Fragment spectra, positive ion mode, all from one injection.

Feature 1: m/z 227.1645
    127.0756;100 <C7H11O2+ (loss of C6H12O)>
    127.1112;22 <C8H15O+ (loss of C5H8O2)>
    133.1018;24 <C10H13+ (loss of C3H10O3)>
    151.1124;35 <C10H15O+ (loss of C3H8O2)>
    163.1099;28
    191.1429;28 <C13H19O+ (loss of 2 H2O)>
    209.1177;30
    209.1526;73 <C13H21O2+ (loss of H2O)>
    210.1590;19
    227.1664;28 <C13H23O3+ (precursor)>
What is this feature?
The ion is C13H23O3+. Estimated probability 0.98. RT 232 s.

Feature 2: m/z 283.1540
    99.0445;9 <C5H7O2+ (loss of C10H16O3)>
    165.0922;7
    183.1016;8 <C10H15O3+ (loss of C5H8O2)>
    207.1004;7 <C12H15O3+ (loss of C3H8O2)>
    223.1329;7 <C13H19O3+ (loss of C2H4O2)>
    229.1237;7 <C15H17O2+ (loss of 3 H2O)>
    247.1334;27 <C15H19O3+ (loss of 2 H2O)>
    265.1441;34 <C15H21O4+ (loss of H2O)>
    267.1542;7
    283.1544;100 <C15H23O5+ (precursor)>
Which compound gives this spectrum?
The ion is C15H23O5+. Estimated probability 1.00. RT 181 s.

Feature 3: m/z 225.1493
    99.0437;10 <C5H7O2+ (loss of C8H14O)>
    137.0962;26 <C9H13O+ (loss of C4H8O2)>
    149.0963;12 <C10H13O+ (loss of C3H8O2)>
    165.1270;9 <C11H17O+ (loss of C2H4O2)>
    207.1040;11
    207.1389;91 <C13H19O2+ (loss of H2O)>
    208.1413;16
    209.1169;9 <C12H17O3+ (loss of CH4)>
    209.1535;21
    225.1494;100 <C13H21O3+ (precursor)>
What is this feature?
The ion is C13H21O3+. Estimated probability 1.00. RT 209 s.

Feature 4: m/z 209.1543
    121.1011;25 <C9H13+ (loss of C4H8O2)>
    133.1007;85 <C10H13+ (loss of C3H8O2)>
    135.0798;27 <C9H11O+ (loss of C4H10O)>
    135.1168;35 <C10H15+ (loss of C3H6O2)>
    137.0957;74 <C9H13O+ (loss of C4H8O)>
    149.1320;30 <C11H17+ (loss of C2H4O2)>
    153.0902;29 <C9H13O2+ (loss of C4H8)>
    191.1431;57 <C13H19O+ (loss of H2O)>
    193.1591;30
    209.1540;100 <C13H21O2+ (precursor)>
What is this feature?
The ion is C13H21O2+. Estimated probability 1.00. Co-elutes with scan 1, which gives this ion as a fragment: possibly formed in the source. RT 232 s.

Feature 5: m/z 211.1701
    109.1012;54 <C8H13+ (loss of C5H10O2)>
    119.0845;39
    133.1012;18 <C10H13+ (loss of C3H10O2)>
    135.1167;82 <C10H15+ (loss of C3H8O2)>
    137.0974;23
    149.1338;20
    151.1484;25 <C11H19+ (loss of C2H4O2)>
    175.1483;48 <C13H19+ (loss of 2 H2O)>
    193.1591;83 <C13H21O+ (loss of H2O)>
    211.1692;100 <C13H23O2+ (precursor)>
What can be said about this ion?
The ion is C13H23O2+. Estimated probability 1.00. RT 233 s.

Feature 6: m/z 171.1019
    87.0449;17 <C4H7O2+ (loss of C5H8O)>
    107.0855;17 <C8H11+ (loss of CH2O2 + H2O)>
    111.0456;19
    111.0815;16 <C7H11O+ (loss of C2H4O2)>
    117.0696;20 <C9H9+ (loss of 3 H2O)>
    125.0974;31
    135.0815;30 <C9H11O+ (loss of 2 H2O)>
    153.0902;100 <C9H13O2+ (loss of H2O)>
    153.1256;29
    171.1018;69 <C9H15O3+ (precursor)>
What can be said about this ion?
Likely formula C9H14O3 ([M+H]+, ion C9H15O3+). Estimated probability 0.91. RT 177 s.

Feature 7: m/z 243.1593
    97.1022;40 <C7H13+ (loss of C6H10O4)>
    99.0443;48 <C5H7O2+ (loss of C8H16O2)>
    125.0963;98 <C8H13O+ (loss of C5H10O3)>
    143.1077;100 <C8H15O2+ (loss of C5H8O2)>
    183.1006;53 <C10H15O3+ (loss of C3H8O)>
    207.0998;42
    207.1374;71 <C13H19O2+ (loss of 2 H2O)>
    225.1475;47 <C13H21O3+ (loss of H2O)>
    227.1277;66 <C12H19O4+ (loss of CH4)>
    243.1588;74 <C13H23O4+ (precursor)>
Annotation?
Likely formula C13H22O4 ([M+H]+, ion C13H23O4+). Estimated probability 0.83. RT 196 s.

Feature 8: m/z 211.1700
    95.0849;16 <C7H11+ (loss of C6H12O2)>
    109.1015;87 <C8H13+ (loss of C5H10O2)>
    119.0845;28
    133.1017;32 <C10H13+ (loss of C3H10O2)>
    135.1171;91 <C10H15+ (loss of C3H8O2)>
    137.0962;15 <C9H13O+ (loss of C4H10O)>
    151.1481;17 <C11H19+ (loss of C2H4O2)>
    175.1484;44 <C13H19+ (loss of 2 H2O)>
    193.1593;100 <C13H21O+ (loss of H2O)>
    211.1696;75 <C13H23O2+ (precursor)>
What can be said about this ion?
The ion is C13H23O2+. Estimated probability 1.00. RT 235 s.

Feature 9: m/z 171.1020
    87.0442;34 <C4H7O2+ (loss of C5H8O)>
    93.0704;31 <C7H9+ (loss of C2H6O3)>
    99.0449;38 <C5H7O2+ (loss of C4H8O)>
    101.0232;62 <C4H5O3+ (loss of C5H10)>
    107.0853;56 <C8H11+ (loss of CH2O2 + H2O)>
    111.0435;37 <C6H7O2+ (loss of C3H8O)>
    115.0391;26 <C5H7O3+ (loss of C4H8)>
    125.0941;38
    153.0902;43 <C9H13O2+ (loss of H2O)>
    171.1022;100 <C9H15O3+ (precursor)>
What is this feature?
The ion is C9H15O3+. May be an in-source fragment. Estimated probability 0.99. RT 250 s.

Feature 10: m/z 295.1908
    109.0658;15 <C7H9O+ (loss of C10H18O3)>
    111.0776;15
    119.0850;17 <C9H11+ (loss of C8H16O4)>
    125.0599;22 <C7H9O2+ (loss of C10H18O2)>
    149.1322;16 <C11H17+ (loss of C6H10O4)>
    163.1126;14 <C11H15O+ (loss of C6H12O3)>
    209.1186;100 <C12H17O3+ (loss of C5H10O)>
    259.1678;26 <C17H23O2+ (loss of 2 H2O)>
    293.1729;21
    295.1897;93 <C17H27O4+ (precursor)>
Annotation?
The ion is C17H27O4+. Estimated probability 0.98. RT 243 s.

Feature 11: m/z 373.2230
    109.1009;14 <C8H13+>
    133.1010;37 <C10H13+>
    135.1167;25 <C10H15+>
    137.0961;18 <C9H13O+>
    175.1483;19 <C13H19+ (loss of C6H14O7)>
    191.1432;37 <C13H19O+ (loss of C6H14O6)>
    193.1590;38 <C13H21O+ (loss of C6H12O6)>
    209.1542;45 <C13H21O2+ (loss of C6H12O5)>
    211.1701;100 <C13H23O2+ (loss of C6H10O5)>
    212.1723;15
What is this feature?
The ion is C19H33O7+. Estimated probability 1.00. RT 197 s.

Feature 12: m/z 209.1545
    99.0432;27 <C5H7O2+ (loss of C8H14)>
    133.1018;38 <C10H13+ (loss of C3H8O2)>
    135.0786;26
    151.1120;21 <C10H15O+ (loss of C3H6O)>
    153.0907;33 <C9H13O2+ (loss of C4H8)>
    177.0572;21
    191.1061;28
    191.1438;32 <C13H19O+ (loss of H2O)>
    193.1225;31 <C12H17O2+ (loss of CH4)>
    209.1535;100 <C13H21O2+ (precursor)>
What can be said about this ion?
The ion is C13H21O2+. Estimated probability 1.00. RT 183 s.

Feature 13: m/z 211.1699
    95.0845;24 <C7H11+ (loss of C6H12O2)>
    99.0439;74 <C5H7O2+ (loss of C8H16)>
    105.0682;22
    133.1014;73 <C10H13+ (loss of C3H10O2)>
    135.1170;100 <C10H15+ (loss of C3H8O2)>
    141.0904;39 <C8H13O2+ (loss of C5H10)>
    175.1488;82 <C13H19+ (loss of 2 H2O)>
    193.1222;38
    193.1591;91 <C13H21O+ (loss of H2O)>
    211.1693;40 <C13H23O2+ (precursor)>
Annotation?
The ion is C13H23O2+. Estimated probability 1.00. RT 251 s.

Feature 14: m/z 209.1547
    99.0463;23
    109.1019;21 <C8H13+ (loss of C5H8O2)>
    123.0806;32 <C8H11O+ (loss of C5H10O)>
    133.1017;80 <C10H13+ (loss of C3H8O2)>
    135.0815;29 <C9H11O+ (loss of C4H10O)>
    137.0952;43 <C9H13O+ (loss of C4H8O)>
    149.1333;24 <C11H17+ (loss of C2H4O2)>
    151.1125;54 <C10H15O+ (loss of C3H6O)>
    191.1442;39 <C13H19O+ (loss of H2O)>
    209.1541;100 <C13H21O2+ (precursor)>
Annotation?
The ion is C13H21O2+. Estimated probability 1.00. RT 200 s.

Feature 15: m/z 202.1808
    103.0392;9
    137.0954;5
    143.1068;99 <C8H15O2+ (loss of C3H9N)>
    167.1078;6
    183.1378;6
    185.1190;7
    202.1812;100 <C11H24NO2+ (precursor)>
Which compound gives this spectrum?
The ion is C11H24NO2+. Estimated probability 0.94. RT 187 s.

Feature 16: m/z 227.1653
    99.0436;24 <C5H7O2+ (loss of C8H16O)>
    109.1008;29 <C8H13+ (loss of C5H10O3)>
    123.0813;28 <C8H11O+ (loss of C5H12O2)>
    127.1123;35 <C8H15O+ (loss of C5H8O2)>
    151.1122;30 <C10H15O+ (loss of C3H8O2)>
    153.0904;17 <C9H13O2+ (loss of C4H10O)>
    191.1441;23 <C13H19O+ (loss of 2 H2O)>
    209.1548;100 <C13H21O2+ (loss of H2O)>
    210.1539;21
    227.1647;58 <C13H23O3+ (precursor)>
Annotation?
The ion is C13H23O3+. Estimated probability 1.00. RT 186 s.

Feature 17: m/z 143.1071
    81.0693;12 <C6H9+ (loss of C2H6O2)>
    83.0858;13 <C6H11+ (loss of C2H4O2)>
    97.0659;6 <C6H9O+ (loss of C2H6O)>
    97.1022;29 <C7H13+ (loss of CH2O2)>
    107.0857;24 <C8H11+ (loss of 2 H2O)>
    115.0777;8
    125.0604;7
    125.0969;100 <C8H13O+ (loss of H2O)>
    126.0992;7
    143.1070;77 <C8H15O2+ (precursor)>
Which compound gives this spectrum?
Likely formula C8H14O2 ([M+H]+, ion C8H15O2+). Likely class: Lactones. Estimated probability 0.94. RT 217 s.
Ranked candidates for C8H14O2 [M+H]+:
  CCCC1CCCC(=O)O1: 0.20
  gamma-Octanolactone, CCCCC1CCC(=O)O1: 0.12
  none of these: 0.68

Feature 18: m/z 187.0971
    83.0478;21
    95.0848;21 <C7H11+ (loss of C2H4O4)>
    99.0780;13
    123.0806;64 <C8H11O+ (loss of CH2O2 + H2O)>
    127.0735;23
    141.0906;23 <C8H13O2+ (loss of CH2O2)>
    151.0751;35 <C9H11O2+ (loss of 2 H2O)>
    169.0864;77 <C9H13O3+ (loss of H2O)>
    171.0992;13
    187.0973;100 <C9H15O4+ (precursor)>
What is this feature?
The ion is C9H15O4+. Estimated probability 0.98. RT 169 s.

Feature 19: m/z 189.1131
    93.0737;5
    97.1007;26 <C7H13+ (loss of C2H4O4)>
    98.1039;7
    107.0856;12 <C8H11+ (loss of CH6O4)>
    125.0966;46 <C8H13O+ (loss of CH2O2 + H2O)>
    133.1018;8
    143.1074;10 <C8H15O2+ (loss of CH2O2)>
    171.1018;100 <C9H15O3+ (loss of H2O)>
    172.1063;13
    189.1122;93 <C9H17O4+ (precursor)>
What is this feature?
Formula C9H16O4, ion [M+H]+. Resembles Azelaic acid (O=C(O)CCCCCCCC(=O)O) but not peak for peak; possibly an isomer. (Lipids and lipid-like molecules / Fatty Acyls). RT 199 s.

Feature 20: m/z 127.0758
    81.0705;10 <C6H9+ (loss of CH2O2)>
    83.0482;53 <C5H7O+ (loss of C2H4O)>
    98.9830;9
    99.0779;8
    109.0641;13 <C7H9O+ (loss of H2O)>
    109.1003;9
    127.0755;100 <C7H11O2+ (precursor)>
What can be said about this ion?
The ion is C7H11O2+. Estimated probability 1.00. RT 224 s.

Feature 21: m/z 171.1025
    83.0864;26 <C6H11+ (loss of C3H4O3)>
    91.0545;17 <C7H7+ (loss of C2H8O3)>
    97.1011;64 <C7H13+ (loss of C2H2O3)>
    107.0859;23 <C8H11+ (loss of CH2O2 + H2O)>
    125.0961;100 <C8H13O+ (loss of CH2O2)>
    126.0997;22
    135.0802;13 <C9H11O+ (loss of 2 H2O)>
    153.0910;38 <C9H13O2+ (loss of H2O)>
    155.1064;16
    171.1013;33 <C9H15O3+ (precursor)>
Which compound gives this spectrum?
The ion is C9H15O3+. Estimated probability 1.00. RT 205 s.

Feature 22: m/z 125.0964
    77.0407;4
    81.0705;11 <C6H9+ (loss of C2H4O)>
    83.0478;7
    97.1003;20 <C7H13+ (loss of CO)>
    97.8628;6
    107.0865;14 <C8H11+ (loss of H2O)>
    125.0963;100 <C8H13O+ (precursor)>
What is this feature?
The ion is C8H13O+. Estimated probability 1.00. RT 221 s.

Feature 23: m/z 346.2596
    127.1109;20 <C8H15O+>
    155.1057;20 <C9H15O2+ (loss of C9H21NO3)>
    165.1260;19
    211.1685;28 <C13H23O2+ (loss of C5H13NO3)>
    275.1997;33 <C18H27O2+ (loss of H9NO3)>
    293.2107;24 <C18H29O3+ (loss of 2 H2O + NH3)>
    294.2140;16
    311.2228;100 <C18H31O4+ (loss of H2O + NH3)>
    312.2267;22
    346.2561;19 <C18H36NO5+ (precursor)>
Annotation?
Likely formula C18H32O5 ([M+NH4]+, ion C18H36NO5+). Estimated probability 0.94. RT 246 s.

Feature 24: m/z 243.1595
    95.0474;22
    99.0814;23 <C6H11O+ (loss of C7H12O3)>
    121.1004;28 <C9H13+ (loss of C4H10O4)>
    165.1279;37 <C11H17O+ (loss of C2H6O3)>
    183.1387;100 <C11H19O2+ (loss of C2H4O2)>
    191.1073;23 <C12H15O2+ (loss of CH8O2)>
    207.1370;62 <C13H19O2+ (loss of 2 H2O)>
    225.1158;24
    225.1488;35 <C13H21O3+ (loss of H2O)>
    243.1629;31
Annotation?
Likely formula C13H22O4 ([M+H]+, ion C13H23O4+). Estimated probability 0.83. RT 206 s.

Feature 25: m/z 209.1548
    109.1019;20 <C8H13+ (loss of C5H8O2)>
    123.0804;37 <C8H11O+ (loss of C5H10O)>
    127.1121;19 <C8H15O+ (loss of C5H6O)>
    133.1011;37 <C10H13+ (loss of C3H8O2)>
    137.0967;24 <C9H13O+ (loss of C4H8O)>
    151.1115;30 <C10H15O+ (loss of C3H6O)>
    173.1322;19 <C13H17+ (loss of 2 H2O)>
    191.1054;17
    191.1439;37 <C13H19O+ (loss of H2O)>
    209.1540;100 <C13H21O2+ (precursor)>
Annotation?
The ion is C13H21O2+. Estimated probability 1.00. RT 198 s.
Ranked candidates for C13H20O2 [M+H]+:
  CC(=O)C=CC12OC1(C)CCCC2(C)C: 0.09
  3,3,5-trimethyl-4-[(E)-3-oxobut-1-enyl]cyclohexan-1-one, CC(=O)C=CC1C(C)CC(=O)CC1(C)C: 0.03
  none of these: 0.88

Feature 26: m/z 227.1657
    99.0441;13 <C5H7O2+ (loss of C8H16O)>
    109.1014;31 <C8H13+ (loss of C5H10O3)>
    123.0806;14 <C8H11O+ (loss of C5H12O2)>
    127.0761;9 <C7H11O2+ (loss of C6H12O)>
    127.1124;75 <C8H15O+ (loss of C5H8O2)>
    151.1121;25 <C10H15O+ (loss of C3H8O2)>
    191.1430;20 <C13H19O+ (loss of 2 H2O)>
    209.1549;100 <C13H21O2+ (loss of H2O)>
    210.1570;13
    227.1652;77 <C13H23O3+ (precursor)>
Which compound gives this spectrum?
The ion is C13H23O3+. Estimated probability 1.00. RT 197 s.

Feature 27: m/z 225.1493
    99.0438;8 <C5H7O2+ (loss of C8H14O)>
    121.1011;8 <C9H13+ (loss of C4H8O3)>
    137.0979;17
    149.0960;9 <C10H13O+ (loss of C3H8O2)>
    189.1292;10
    190.1306;7
    207.1383;100 <C13H19O2+ (loss of H2O)>
    208.1432;12
    209.1537;8
    225.1498;77 <C13H21O3+ (precursor)>
Best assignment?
Likely formula C13H20O3 ([M+H]+, ion C13H21O3+). Estimated probability 0.93. RT 208 s.

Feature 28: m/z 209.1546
    95.0862;21 <C7H11+ (loss of C6H10O2)>
    99.0431;34 <C5H7O2+ (loss of C8H14)>
    109.1015;31 <C8H13+ (loss of C5H8O2)>
    123.0810;36 <C8H11O+ (loss of C5H10O)>
    133.1016;57 <C10H13+ (loss of C3H8O2)>
    137.0972;41
    151.1126;32 <C10H15O+ (loss of C3H6O)>
    191.1427;41 <C13H19O+ (loss of H2O)>
    193.1234;21 <C12H17O2+ (loss of CH4)>
    209.1526;100 <C13H21O2+ (precursor)>
What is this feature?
The ion is C13H21O2+. Estimated probability 1.00. RT 196 s.

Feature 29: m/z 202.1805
    93.0692;6 <C7H9+ (loss of C4H15NO2)>
    141.0918;5
    143.1068;72 <C8H15O2+ (loss of C3H9N)>
    144.1074;10
    165.0900;6
    183.1007;6
    183.1402;10
    185.1227;7
    187.0968;5
    202.1805;100 <C11H24NO2+ (precursor)>
Best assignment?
The ion is C11H24NO2+. Estimated probability 0.90. RT 185 s.

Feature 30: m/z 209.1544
    99.0444;28 <C5H7O2+ (loss of C8H14)>
    109.1010;67 <C8H13+ (loss of C5H8O2)>
    123.0810;30 <C8H11O+ (loss of C5H10O)>
    127.1114;22 <C8H15O+ (loss of C5H6O)>
    133.1013;49 <C10H13+ (loss of C3H8O2)>
    137.0968;41 <C9H13O+ (loss of C4H8O)>
    151.1120;58 <C10H15O+ (loss of C3H6O)>
    173.1304;22
    191.1434;36 <C13H19O+ (loss of H2O)>
    209.1546;100 <C13H21O2+ (precursor)>
Which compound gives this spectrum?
The ion is C13H21O2+. Estimated probability 1.00. RT 197 s.

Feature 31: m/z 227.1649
    99.0441;22 <C5H7O2+ (loss of C8H16O)>
    121.1020;21 <C9H13+ (loss of C4H10O3)>
    127.0753;100 <C7H11O2+ (loss of C6H12O)>
    127.1124;25 <C8H15O+ (loss of C5H8O2)>
    153.0910;29 <C9H13O2+ (loss of C4H10O)>
    163.1144;20
    191.1439;27 <C13H19O+ (loss of 2 H2O)>
    209.1183;27
    209.1563;73
    227.1617;39 <C13H23O3+ (precursor)>
Best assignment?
Likely formula C13H22O3 ([M+H]+, ion C13H23O3+). Estimated probability 0.96. RT 231 s.

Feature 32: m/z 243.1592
    99.0436;34 <C5H7O2+ (loss of C8H16O2)>
    125.0961;53 <C8H13O+ (loss of C5H10O3)>
    143.1072;65 <C8H15O2+ (loss of C5H8O2)>
    179.1078;36 <C11H15O2+ (loss of C2H8O2)>
    183.1028;57 <C10H15O3+ (loss of C3H8O)>
    207.1005;59
    207.1391;83 <C13H19O2+ (loss of 2 H2O)>
    209.1525;27
    225.1495;70 <C13H21O3+ (loss of H2O)>
    243.1584;100 <C13H23O4+ (precursor)>
Annotation?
Likely formula C13H22O4 ([M+H]+, ion C13H23O4+). Estimated probability 0.83. RT 194 s.
Ranked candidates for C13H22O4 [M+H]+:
  CC1(C)OC2(C)CCC1(O)OC21CCCCO1: 0.06
  CC12CCC3(OO1)C(C)(C)CCC(O)C3(C)O2: 0.06
  none of these: 0.88

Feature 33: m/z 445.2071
    111.0439;5 <C6H7O2+>
    159.0817;5
    187.1097;7
    193.0870;8 <C11H13O3+>
    217.1230;5 <C14H17O2+>
    229.1234;5 <C15H17O2+>
    247.1338;20 <C15H19O3+ (loss of C6H14O7)>
    248.1362;5
    265.1441;100 <C15H21O4+ (loss of C6H12O6)>
    266.1463;21
What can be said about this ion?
[M+H]+ of C21H32O10; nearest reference CC(C=CC1(O)C2(C)COC1(C)CC(OC1OC(CO)C(O)C(O)C1O)C2)=CC(=O)O, or a close isomer. Belongs to Prenol lipids. RT 170 s.

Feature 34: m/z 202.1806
    103.0394;8
    141.0887;7
    143.1068;100 <C8H15O2+ (loss of C3H9N)>
    144.1104;11
    155.1086;6
    167.1058;7
    183.1020;6
    202.1807;78 <C11H24NO2+ (precursor)>
Best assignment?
The ion is C11H24NO2+. Estimated probability 0.90. RT 186 s.

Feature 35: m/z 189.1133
    97.1018;21 <C7H13+ (loss of C2H4O4)>
    107.0866;5
    125.0962;45 <C8H13O+ (loss of CH2O2 + H2O)>
    126.0997;5
    143.1064;5 <C8H15O2+ (loss of CH2O2)>
    153.0915;6 <C9H13O2+ (loss of 2 H2O)>
    171.1026;88 <C9H15O3+ (loss of H2O)>
    172.1056;14
    189.1137;100 <C9H17O4+ (precursor)>
Identity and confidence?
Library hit: Azelaic acid; C9H16O4; [M+H]+; O=C(O)CCCCCCCC(=O)O. Lipid shorthand: FA 9:1;O2. Class: Lipids and lipid-like molecules / Fatty Acyls. RT 207 s.

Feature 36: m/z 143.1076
    81.0740;8
    83.0898;8
    96.0929;8
    97.0639;8 <C6H9O+ (loss of C2H6O)>
    97.1011;54 <C7H13+ (loss of CH2O2)>
    98.1064;10
    107.0862;16 <C8H11+ (loss of 2 H2O)>
    107.1143;10
    125.0956;85 <C8H13O+ (loss of H2O)>
    143.1074;100 <C8H15O2+ (precursor)>
What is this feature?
Likely formula C8H14O2 ([M+H]+, ion C8H15O2+). Likely class: Lactones. Estimated probability 0.95. RT 215 s.
Ranked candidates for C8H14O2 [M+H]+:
  CCCC1CCCC(=O)O1: 0.20
  gamma-Octanolactone, CCCCC1CCC(=O)O1: 0.12
  none of these: 0.68

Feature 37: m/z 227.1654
    109.1015;22 <C8H13+ (loss of C5H10O3)>
    123.0803;14 <C8H11O+ (loss of C5H12O2)>
    127.1123;66 <C8H15O+ (loss of C5H8O2)>
    133.1014;12 <C10H13+ (loss of C3H10O3)>
    151.1117;24 <C10H15O+ (loss of C3H8O2)>
    167.1428;11 <C11H19O+ (loss of C2H4O2)>
    191.1432;19 <C13H19O+ (loss of 2 H2O)>
    209.1541;100 <C13H21O2+ (loss of H2O)>
    210.1576;12
    227.1650;62 <C13H23O3+ (precursor)>
What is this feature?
The ion is C13H23O3+. Estimated probability 1.00. RT 195 s.

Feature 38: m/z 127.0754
    83.0485;55 <C5H7O+ (loss of C2H4O)>
    84.0508;9
    85.0288;6 <C4H5O2+ (loss of C3H6)>
    99.0503;12
    99.0804;8 <C6H11O+ (loss of CO)>
    100.0818;6
    109.0655;9 <C7H9O+ (loss of H2O)>
    109.1008;24
    111.0677;6
    127.0764;100 <C7H11O2+ (precursor)>
Identity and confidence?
The ion is C7H11O2+. Estimated probability 0.99. RT 230 s.

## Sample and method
Listed for the study as a whole: Homo sapiens, environmental samples
Mass spectrometer: maXis
Preparation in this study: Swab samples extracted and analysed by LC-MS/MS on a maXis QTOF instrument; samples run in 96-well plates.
Material: house wall surface
Data set: Amazon skin and environmental samples
MassIVE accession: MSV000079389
